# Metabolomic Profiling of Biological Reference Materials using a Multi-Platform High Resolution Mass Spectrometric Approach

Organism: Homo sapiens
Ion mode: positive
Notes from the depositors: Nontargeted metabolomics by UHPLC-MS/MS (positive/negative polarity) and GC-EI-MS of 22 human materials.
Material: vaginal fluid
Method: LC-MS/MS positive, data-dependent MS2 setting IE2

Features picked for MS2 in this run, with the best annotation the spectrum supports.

{"spectrum": 1, "charge_state": "1+", "rt_seconds": 604, "precursor_mz": 294.1693, "moz": [60.0810, 85.0283, 105.0697, 144.1019, 235.0960, 294.1693], "height": [125, 1000, 170, 29, 260, 984], "assignment": ["C3H10N+", "C4H5O2+", "C8H9+ (C8H15NO4 lost)", "", "C13H15O4+ (C3H9N lost)", "C16H24NO4+ precursor"]}
Assignment: Ion formula C16H24NO4+; adduct and structure open. Class: Fatty Acyls. Estimated probability 1.00.

{"spectrum": 2, "charge_state": "1+", "rt_seconds": 608, "precursor_mz": 461.2751, "moz": [70.0651, 72.0807, 86.0963, 92.0811, 169.1337, 171.1493, 197.1283, 199.1437, 217.1326, 247.1435, 263.1386], "height": [472, 105, 38, 30, 28, 94, 45, 41, 22, 28, 1000], "assignment": ["C4H8N+", "C4H10N+", "", "", "", "C9H19N2O+", "C10H17N2O2+", "C10H19N2O2+", "", "", "C14H19N2O3+ (C10H18N2O2 lost)"]}
Assignment: C24H37N4O5+; most likely C24H36N4O5 as [M+H]+. No structure assigned. Class: Polypeptides. Estimated probability 0.99.
Candidates for C24H36N4O5 [M+H]+, with the chance of each: CC(C)C(N)C(=O)NC(C(=O)N1CCCC1C(=O)NC(Cc1ccccc1)C(=O)O)C(C)C (in silico) (21%); something else (79%)

{"spectrum": 3, "charge_state": "1+", "rt_seconds": 609, "precursor_mz": 360.2120, "moz": [67.8928, 70.0654, 72.0807, 86.0963, 89.0596, 92.0786, 92.0838, 132.1022, 146.1173, 187.1074, 194.0010, 211.1072, 215.1030, 225.9894, 231.1700], "height": [34, 47, 1000, 422, 86, 80, 44, 36, 555, 768, 36, 146, 188, 42, 85], "assignment": ["", "C4H8N+", "C4H10N+", "C5H12N+", "C4H9O2+", "", "", "", "C7H16NO2+", "C8H15N2O3+ (C8H15NO3 lost)", "", "C10H15N2O3+ (C6H15NO3 lost)", "C9H15N2O4+ (C7H15NO2 lost)", "", "C11H23N2O3+ (C5H7NO3 lost)"]}
Assignment: C16H30N3O6+; most likely C16H29N3O6 as [M+H]+. No structure assigned. Class: Polypeptides. Estimated probability 0.96.

{"spectrum": 4, "charge_state": "1+", "rt_seconds": 610, "precursor_mz": 346.2336, "moz": [56.0496, 72.0808, 74.0601, 84.0443, 85.0282, 86.0964, 89.8740, 92.0794, 101.0709, 120.0806, 128.1069, 146.0606, 146.1173, 173.1284, 187.1440, 201.1231, 215.1385, 241.1427, 291.9683, 328.1061], "height": [26, 93, 137, 56, 47, 237, 25, 51, 46, 60, 52, 33, 368, 1000, 200, 350, 49, 78, 33, 52], "assignment": ["", "C4H10N+", "C3H8NO+", "C4H6NO+", "C4H5O2+", "C5H12N+", "", "", "C4H9N2O+", "C8H10N+", "C7H14NO+", "", "C7H16NO2+", "C8H17N2O2+ (C8H15NO3 lost)", "C9H19N2O2+ (C7H13NO3 lost)", "C9H17N2O3+ (C7H15NO2 lost)", "C10H19N2O3+ (C6H13NO2 lost)", "C13H21O4+ (C3H11N3O lost)", "", ""]}
Assignment: C16H32N3O5+; most likely C16H31N3O5 as [M+H]+. No structure assigned. Estimated probability 0.96.

{"spectrum": 5, "charge_state": "1+", "rt_seconds": 612, "precursor_mz": 441.3068, "moz": [70.0651, 72.0809, 86.0962, 116.0706, 120.0807, 165.1023, 176.0152, 185.1648, 206.0250, 213.1595, 215.1386, 222.0210, 229.1544, 236.0010, 238.0452, 242.0807, 248.0866, 259.1082, 276.1346, 288.0051, 353.0938, 369.0892], "height": [274, 55, 138, 60, 259, 119, 210, 184, 34, 161, 51, 259, 1000, 42, 71, 35, 107, 29, 103, 30, 58, 30], "assignment": ["C4H8N+", "C4H10N+", "C5H12N+", "C5H10NO2+", "C8H10N+", "C9H13N2O+", "", "C10H21N2O+", "", "C11H21N2O2+", "C10H19N2O3+", "", "C11H21N2O3+", "", "", "", "", "", "", "", "", ""]}
Assignment: C22H41N4O5+; most likely C22H40N4O5 as [M+H]+. No structure assigned. Estimated probability 0.93.

{"spectrum": 6, "charge_state": "1+", "rt_seconds": 616, "precursor_mz": 346.2218, "moz": [60.0810, 85.0283, 86.0965, 92.0811, 111.1164, 121.1012, 138.8868, 139.1117, 144.1014, 185.1170, 185.1866, 190.7827, 203.1275, 241.1427, 269.1372, 287.1486, 328.1058, 346.2219], "height": [117, 181, 22, 18, 17, 35, 15, 102, 31, 35, 17, 14, 404, 45, 17, 160, 22, 1000], "assignment": ["C3H10N+", "C4H5O2+", "C5H12N+", "", "C8H15+", "C9H13+", "", "C9H15O+", "C7H14NO2+", "C10H17O3+ (C7H15NO3 lost)", "", "", "C10H19O4+ (C7H13NO2 lost)", "C13H21O4+ (C4H11NO2 lost)", "C14H21O5+ (C3H11NO lost)", "C14H23O6+ (C3H9N lost)", "", "C17H32NO6+ precursor"]}
Assignment: [M+H]+ of CAR 10:1;O2, C17H31NO6 (rule-based lipid annotation).

{"spectrum": 7, "charge_state": "1+", "rt_seconds": 616, "precursor_mz": 311.1572, "moz": [59.9821, 70.0651, 112.8846, 123.0525, 151.0475, 152.0317, 156.0415, 169.0583, 183.0983, 185.0464, 194.0426, 211.0680, 266.1364, 283.1064, 293.1464, 294.1309, 311.1568], "height": [10, 17, 14, 59, 34, 41, 30, 58, 27, 25, 12, 18, 36, 26, 27, 122, 1000], "assignment": ["", "", "", "C4H8N2NaO+ (C9H16O4 lost)", "C5H8N2NaO2+ (C8H16O3 lost)", "C5H7NNaO3+ (C8H17NO2 lost)", "", "C5H10N2NaO3+ (C8H14O2 lost)", "", "", "C7H9NNaO4+ (C6H15NO lost)", "C7H12N2NaO4+ (C6H12O lost)", "C12H21NNaO4+ (CH3NO lost)", "", "C13H22N2NaO4+ (H2O lost)", "C13H21NNaO5+ (NH3 lost)", "C13H24N2NaO5+ precursor"]}
Assignment: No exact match. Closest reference: 3-hydroxylauroyl glutamine, CCCCCCCCCC(O)CC(=O)NC(CCC(N)=O)C(=O)O ([M+Na]+ 367.2203), shifted by -56.0626 (-C4H8). Likely C13H24N2O5, observed as [M+Na]+. Reads as C4H8 fewer (shorter chain). The formula is firmer than the structure.

{"spectrum": 8, "charge_state": "1+", "rt_seconds": 618, "precursor_mz": 293.1467, "moz": [60.0641, 70.0655, 72.0810, 137.0457, 138.0523, 150.9842, 151.9071, 188.8664, 196.0942, 247.0035, 293.1466], "height": [8, 9, 8, 43, 112, 9, 9, 9, 310, 21, 1000], "assignment": ["", "", "", "", "C5H9NNaO2+ (C8H13NO2 lost)", "", "", "", "C8H15NNaO3+ (C5H7NO lost)", "", "C13H22N2NaO4+ precursor"]}
Assignment: C13H22N2NaO4+; most likely C13H22N2O4 as [M+Na]+. No structure assigned. Estimated probability 0.97.
Candidates for C13H22N2O4 [M+Na]+, with the chance of each: CCC(C)C(NC(C)=O)C(=O)N1CCCC1C(=O)O (in silico) (6%); CC(=O)NC(CC(C)C)C(=O)N1CCCC1C(=O)O (4%); something else (90%)

{"spectrum": 9, "charge_state": "1+", "rt_seconds": 619, "precursor_mz": 181.0048, "moz": [89.0385, 116.9719, 117.0334, 118.0412, 125.0152, 135.0437, 139.9879, 153.0100, 181.0049], "height": [46, 36, 93, 43, 94, 22, 17, 715, 1000], "assignment": ["C7H5+ (C2HClO2 lost)", "", "C8H5O+ (CHClO lost)", "", "C7H6Cl+ (C2O2 lost)", "", "", "C8H6ClO+ (CO lost)", "C9H6ClO2+ precursor"]}
Assignment: Ion formula C9H6ClO2+; adduct and structure open. Estimated probability 0.98.

{"spectrum": 10, "charge_state": "1+", "rt_seconds": 620, "precursor_mz": 636.3592, "moz": [70.0651, 72.0806, 86.0963, 92.0809, 102.0550, 132.1019, 136.0755, 185.1647, 213.1595, 243.1340, 247.1077, 265.1174, 275.1017, 293.1132, 295.1649, 342.2015, 406.1971, 424.2046, 477.2708, 505.2655, 567.8020, 636.3563], "height": [51, 231, 378, 55, 50, 388, 279, 755, 1000, 139, 158, 311, 87, 176, 408, 679, 109, 43, 99, 104, 50, 79], "assignment": ["C4H8N+", "C4H10N+", "C5H12N+", "", "C4H8NO2+", "C6H14NO2+", "C8H10NO+", "C10H21N2O+", "C11H21N2O2+", "C11H19N2O4+", "C13H15N2O3+", "C13H17N2O4+", "C14H15N2O4+", "C14H17N2O5+", "C15H23N2O4+", "C16H28N3O5+", "C20H28N3O6+", "C15H30N5O9+", "C24H37N4O6+ (C7H13NO3 lost)", "C25H37N4O7+ (C6H13NO2 lost)", "", "C31H50N5O9+ precursor"]}
Assignment: C31H50N5O9+; most likely C31H49N5O9 as [M+H]+. No structure assigned. Estimated probability 0.97.

{"spectrum": 11, "charge_state": "1+", "rt_seconds": 626, "precursor_mz": 231.9923, "moz": [125.0155, 132.0444, 133.0521, 140.0260, 154.0177, 158.9762, 168.0209, 169.0288, 186.9713, 188.9867, 203.9976, 213.9817, 214.9662, 231.9923], "height": [23, 93, 168, 64, 31, 20, 77, 216, 39, 563, 1000, 116, 32, 177], "assignment": ["", "C8H6NO+ (CH2Cl2O lost)", "C8H7NO+•", "C7H7ClN+ (C2HClO2 lost)", "", "", "C8H7ClNO+ (CHClO lost)", "C8H8ClNO+•", "", "C8H7Cl2O+ (HNCO lost)", "C8H8Cl2NO+ (CO lost)", "C9H6Cl2NO+ (H2O lost)", "", "C9H8Cl2NO2+ precursor"]}
Assignment: C9H8Cl2NO2+; most likely C9H7Cl2NO2 as [M+H]+. No structure assigned. Estimated probability 0.71.
Candidates, with the chance of each: 5,7-dichloro-6-hydroxy-3,4-dihydro-2H-isoquinolin-1-one, O=C1NCCc2c1cc(Cl)c(O)c2Cl as [M+H]+ (15%); O=C1NCCc2cc(Cl)c(O)c(Cl)c21 as [M+H]+ (in silico) (6%); NC(Cc1cc(Cl)c(O)c(Cl)c1)C(=O)O as [M+H-H2O]+ (4%); something else (75%)

{"spectrum": 12, "charge_state": "1+", "rt_seconds": 627, "precursor_mz": 281.1468, "moz": [61.9389, 86.0964, 146.0602, 168.0629, 175.0396, 191.9876, 205.9951, 206.9983, 234.9928, 281.1468], "height": [12, 20, 25, 402, 12, 16, 35, 117, 65, 1000], "assignment": ["", "C5H12N+ (C7H10NNaO4 lost)", "C9H8NO+ (C3H14NNaO3 lost)", "C6H11NNaO3+ (C6H11NO lost)", "", "", "", "", "", "C12H22N2NaO4+ precursor"]}
Assignment: C12H22N2NaO4+; most likely C12H22N2O4 as [M+Na]+. No structure assigned. Estimated probability 0.96.

{"spectrum": 13, "charge_state": "1+", "rt_seconds": 628, "precursor_mz": 459.3164, "moz": [72.0808, 74.0600, 86.0963, 89.0598, 99.0441, 101.0703, 169.1332, 172.0333, 187.1438, 197.1285, 199.1805, 215.1389, 227.1758, 233.1493, 245.1855, 260.1597, 269.0515, 310.2110, 328.2224, 346.2278, 409.1693], "height": [59, 44, 1000, 70, 31, 27, 35, 107, 326, 187, 204, 404, 104, 224, 386, 30, 30, 178, 75, 28, 27], "assignment": ["C4H10N+", "C3H8NO+", "C5H12N+", "", "", "", "", "", "C9H19N2O2+", "C10H17N2O2+", "C11H23N2O+", "C10H19N2O3+", "C12H23N2O2+", "C10H21N2O4+", "C12H25N2O3+", "", "", "C16H28N3O3+ (C6H15NO3 lost)", "C16H30N3O4+ (C6H13NO2 lost)", "", ""]}
Assignment: C22H43N4O6+; most likely C22H42N4O6 as [M+H]+. No structure assigned. Estimated probability 0.97.

{"spectrum": 14, "charge_state": "1+", "rt_seconds": 629, "precursor_mz": 279.1310, "moz": [69.0699, 86.0963, 120.0805, 151.0477, 152.0317, 166.0859, 169.0582, 262.1043, 279.1310], "height": [17, 407, 23, 166, 215, 27, 719, 95, 1000], "assignment": ["", "C5H12N+ (C7H8NNaO4 lost)", "", "C5H8N2NaO2+ (C7H12O2 lost)", "C5H7NNaO3+ (C7H13NO lost)", "", "C5H10N2NaO3+ (C7H10O lost)", "C12H17NNaO4+ (NH3 lost)", "C12H20N2NaO4+ precursor"]}
Assignment: C12H20N2NaO4+; most likely C12H20N2O4 as [M+Na]+. No structure assigned. Estimated probability 0.94.
Candidates for C12H20N2O4 [M+Na]+, with the chance of each: N(2)-[(2E)-3-methylhex-2-enoyl]-glutamine, CCCC(C)=CC(=O)NC(CCC(N)=O)C(=O)O (7%); 5-amino-2-(hept-2-enoylamino)-5-oxopentanoic acid, CCCCC=CC(=O)NC(CCC(N)=O)C(=O)O (in silico) (3%); something else (90%)

{"spectrum": 15, "charge_state": "1+", "rt_seconds": 629, "precursor_mz": 289.0136, "moz": [197.9869, 224.9984, 225.9817, 243.0082, 253.9767, 271.9879, 289.0135], "height": [76, 23, 243, 1000, 22, 29, 335], "assignment": ["C9H6Cl2N+ (C2H5NO3 lost)", "", "C10H6Cl2NO+ (CH5NO2 lost)", "C10H9Cl2N2O+ (CH2O2 lost)", "", "", "C11H11Cl2N2O3+ precursor"]}
Assignment: C11H11Cl2N2O3+; most likely C11H10Cl2N2O3 as [M+H]+. No structure assigned. Estimated probability 0.95.

{"spectrum": 16, "charge_state": "1+", "rt_seconds": 630, "precursor_mz": 543.3484, "moz": [70.0652, 86.0962, 89.0599, 92.0806, 120.0808, 157.1335, 185.1282, 200.1388, 211.1078, 228.1337, 229.1178, 246.1442, 253.1913, 296.1961, 298.2112, 300.1548, 341.2172, 342.2023, 359.2275, 412.2538, 413.2389, 530.9034], "height": [36, 1000, 37, 38, 38, 399, 605, 75, 74, 448, 217, 443, 50, 38, 177, 94, 35, 90, 162, 94, 162, 35], "assignment": ["", "C5H12N+", "", "", "", "C8H17N2O+", "C9H17N2O2+", "C9H18N3O2+", "C10H15N2O3+", "C10H18N3O3+", "C10H17N2O4+", "C10H20N3O4+", "C14H25N2O2+", "", "C15H28N3O3+", "C13H22N3O5+", "", "C16H28N3O5+", "C16H31N4O5+ (C9H16N2O2 lost)", "C19H34N5O5+ (C6H13NO2 lost)", "C19H33N4O6+ (C6H14N2O lost)", ""]}
Assignment: C25H47N6O7+; most likely C25H46N6O7 as [M+H]+. No structure assigned. Estimated probability 0.96.

{"spectrum": 17, "charge_state": "1+", "rt_seconds": 633, "precursor_mz": 670.4120, "moz": [70.0651, 86.0962, 183.1490, 187.1436, 211.1438, 215.1389, 228.1338, 229.1178, 246.1444, 294.1809, 312.1913, 325.1863, 326.1703, 343.1970, 359.2279, 397.2803, 411.2603, 425.2768, 438.2712, 439.2547, 456.2809, 652.4011], "height": [346, 78, 366, 38, 340, 50, 95, 114, 385, 90, 51, 325, 194, 49, 54, 37, 51, 40, 39, 81, 1000, 50], "assignment": ["C4H8N+", "C5H12N+", "C10H19N2O+", "", "C11H19N2O2+", "C10H19N2O3+", "C10H18N3O3+", "C10H17N2O4+", "C10H20N3O4+", "C15H24N3O3+", "C15H26N3O4+", "", "C15H24N3O5+", "", "C16H31N4O5+", "", "C20H35N4O5+", "", "", "C21H35N4O6+", "C21H38N5O6+", "C31H54N7O8+ (H2O lost)"]}
Assignment: C31H56N7O9+; most likely C31H55N7O9 as [M+H]+. No structure assigned. Estimated probability 0.99.

{"spectrum": 18, "charge_state": "1+", "rt_seconds": 634, "precursor_mz": 539.3179, "moz": [70.0651, 86.0963, 87.0552, 183.1491, 187.1440, 211.1439, 215.1387, 228.1343, 228.1699, 280.1656, 294.1805, 297.1913, 311.1719, 312.1915, 325.1864, 410.2747, 426.2345, 438.2710, 504.2803, 511.3203, 521.3065, 539.3175], "height": [452, 88, 33, 305, 68, 402, 70, 78, 46, 41, 59, 69, 43, 31, 1000, 49, 82, 66, 50, 31, 98, 71], "assignment": ["C4H8N+", "C5H12N+", "", "C10H19N2O+", "C9H19N2O2+", "C11H19N2O2+", "C10H19N2O3+", "C10H18N3O3+", "C11H22N3O2+", "C14H22N3O3+", "C15H24N3O3+", "", "C14H23N4O4+", "", "C15H25N4O4+", "C20H36N5O4+ (C5H7NO3 lost)", "C19H32N5O6+ (C6H11NO lost)", "C21H36N5O5+ (C4H7NO2 lost)", "C25H38N5O6+ (H2O + NH3 lost)", "", "C25H41N6O6+ (H2O lost)", "C25H43N6O7+ precursor"]}
Assignment: C25H43N6O7+; most likely C25H42N6O7 as [M+H]+. No structure assigned. Estimated probability 1.00.

{"spectrum": 19, "charge_state": "1+", "rt_seconds": 636, "precursor_mz": 206.1172, "moz": [58.0654, 116.0528, 120.0806, 131.0492, 160.1119, 206.1175], "height": [29, 25, 94, 38, 1000, 886], "assignment": ["", "", "C8H10N+ (C4H6O2 lost)", "", "C11H14N+ (CH2O2 lost)", "C12H16NO2+ precursor"]}
Assignment: C12H16NO2+; most likely C12H15NO2 as [M+H]+. No structure assigned. Estimated probability 0.88.
Candidates, with the chance of each: 3-phenyl-2-(prop-1-en-2-ylamino)propanoic acid, C=C(C)NC(Cc1ccccc1)C(=O)O as [M+H]+ (7%); 3-phenyl-2-(prop-2-enylamino)propanoic acid, C=CCNC(Cc1ccccc1)C(=O)O as [M+H]+ (6%); 2-(2-hydroxypropylamino)-3-phenylpropanoic acid, CC(O)CNC(Cc1ccccc1)C(=O)O as [M+H-H2O]+ (6%); 2-(cyclopropylamino)-3-phenylpropanoic acid, O=C(O)C(Cc1ccccc1)NC1CC1 as [M+H]+ (4%); something else (77%)

{"spectrum": 20, "charge_state": "1+", "rt_seconds": 637, "precursor_mz": 252.0861, "moz": [105.0334, 134.0598, 162.0548, 205.9941, 234.0757], "height": [1000, 167, 234, 56, 22], "assignment": ["C7H5O+ (C5H9NO4 lost)", "C8H8NO+ (C4H6O4 lost)", "C9H8NO2+ (C3H6O3 lost)", "", ""]}
Assignment: C12H14NO5+; most likely C12H13NO5 as [M+H]+. No structure assigned. Estimated probability 1.00.
Candidates for C12H13NO5 [M+H]+, with the chance of each: CC(OC(=O)CNC(=O)c1ccccc1)C(=O)O (in silico) (15%); something else (85%)

{"spectrum": 21, "charge_state": "1+", "rt_seconds": 644, "precursor_mz": 330.2382, "moz": [53.9830, 86.0962, 92.0799, 146.1174, 157.1335, 185.1282, 283.7062], "height": [52, 569, 107, 603, 1000, 256, 66], "assignment": ["", "C5H12N+", "", "C7H16NO2+ (C9H16N2O2 lost)", "C8H17N2O+ (C8H15NO3 lost)", "C9H17N2O2+ (C7H15NO2 lost)", ""]}
Assignment: C16H32N3O4+; most likely C16H31N3O4 as [M+H]+. No structure assigned. Estimated probability 0.98.

{"spectrum": 22, "charge_state": "1+", "rt_seconds": 648, "precursor_mz": 280.1537, "moz": [86.0963, 87.0995, 99.0076, 103.0541, 120.0806, 131.0490, 132.1021, 163.9841, 189.9631, 215.9784, 233.9901, 243.9740, 261.9837, 280.1552], "height": [1000, 22, 25, 33, 127, 66, 29, 131, 88, 65, 36, 93, 56, 67], "assignment": ["C5H12N+ (C10H10O4 lost)", "", "", "", "C8H10N+ (C7H12O4 lost)", "C9H7O+ (C6H15NO3 lost)", "", "", "", "", "", "", "", "C15H22NO4+ precursor"]}
Assignment: Ion formula C15H22NO4+; adduct and structure open. Estimated probability 0.94.

{"spectrum": 23, "charge_state": "1+", "rt_seconds": 649, "precursor_mz": 99.0803, "moz": [53.0390, 55.0545, 56.9650, 57.0337, 57.9349, 69.0336, 71.0491, 71.0603, 79.0542, 81.0336, 81.0698, 87.0038, 88.0042, 97.0093, 99.0805], "height": [183, 144, 288, 91, 51, 170, 326, 50, 145, 109, 1000, 94, 228, 232, 219], "assignment": ["C4H5+ (C2H6O lost)", "C4H7+ (C2H4O lost)", "", "C3H5O+ (C3H6 lost)", "", "C4H5O+ (C2H6 lost)", "C4H7O+ (C2H4 lost)", "", "", "", "C6H9+ (H2O lost)", "", "", "", "C6H11O+ precursor"]}
Assignment: C6H11O+; most likely C6H10O as [M+H]+. No structure assigned. Estimated probability 0.95.
Candidates for C6H10O [M+H]+, with the chance of each: Cyclohexanone, O=C1CCCCC1 (16%); 2,4-hexadien-1-ol, CC=CC=CCO (13%); 2,4-dimethylcyclobut-2-en-1-ol, CC1=CC(C)C1O (4%); something else (67%)

{"spectrum": 24, "charge_state": "1+", "rt_seconds": 650, "precursor_mz": 457.3372, "moz": [72.0807, 86.0962, 87.0440, 89.0594, 101.9491, 133.0855, 181.8356, 185.1646, 199.1805, 213.1593, 227.1747, 231.1701, 238.8191, 245.1851, 271.2164, 281.0749, 281.2231, 326.2440, 393.2069, 437.2350, 438.0655], "height": [140, 1000, 27, 83, 20, 36, 21, 558, 114, 756, 159, 85, 22, 587, 25, 164, 24, 68, 48, 24, 23], "assignment": ["C4H10N+", "C5H12N+", "", "", "", "", "", "C10H21N2O+", "C11H23N2O+", "C11H21N2O2+", "C12H23N2O2+", "C11H23N2O3+", "", "C12H25N2O3+", "", "", "", "C17H32N3O3+ (C6H13NO2 lost)", "", "", ""]}
Assignment: C23H45N4O5+; most likely C23H44N4O5 as [M+H]+. No structure assigned. Estimated probability 0.97.

{"spectrum": 25, "charge_state": "1+", "rt_seconds": 651, "precursor_mz": 348.2733, "moz": [60.0445, 71.0491, 72.0443, 74.9385, 86.0965, 86.9487, 92.0809, 109.1010, 230.2197, 276.2321, 294.2419, 312.2521, 330.2629, 348.2732], "height": [737, 22, 38, 19, 25, 25, 26, 32, 29, 40, 163, 357, 426, 1000], "assignment": ["C2H6NO+", "", "C3H6NO+", "", "", "", "", "C8H13+", "", "C18H30NO+ (H8O4 lost)", "C18H32NO2+ (3 H2O lost)", "C18H34NO3+ (2 H2O lost)", "C18H36NO4+ (H2O lost)", "C18H38NO5+ precursor"]}
Assignment: C18H38NO5+; most likely C18H37NO5 as [M+H]+. No structure assigned. Estimated probability 0.98.
